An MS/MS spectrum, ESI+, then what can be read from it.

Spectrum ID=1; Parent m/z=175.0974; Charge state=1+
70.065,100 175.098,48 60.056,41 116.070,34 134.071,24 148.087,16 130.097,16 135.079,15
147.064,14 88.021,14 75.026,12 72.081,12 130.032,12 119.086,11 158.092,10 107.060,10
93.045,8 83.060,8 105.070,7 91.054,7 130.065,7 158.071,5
The ion is C9H11N4+. Retention time: 250 s.
Peak formulas, by exact mass: 70.065 C4H8N+; 83.060 C4H7N2+; 91.054 C7H7+; 93.045 C5H5N2+; 107.060 C6H7N2+; 134.071 C7H8N3+; 135.079 C7H9N3+•; 148.087 C8H10N3+; 158.071 C9H8N3+; 175.098 C9H11N4+ (precursor)

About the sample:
Organism: Mus musculus
Acquired on: Q Exactive
Sample metadata: method: reverse phase C8, positive ESI, Q Exactive Plus, ddMS2; material: colon contents; treatment: uninfected control; time: 89 days post infection
Project: Mice GIMap Large-Intestine Positive
MassIVE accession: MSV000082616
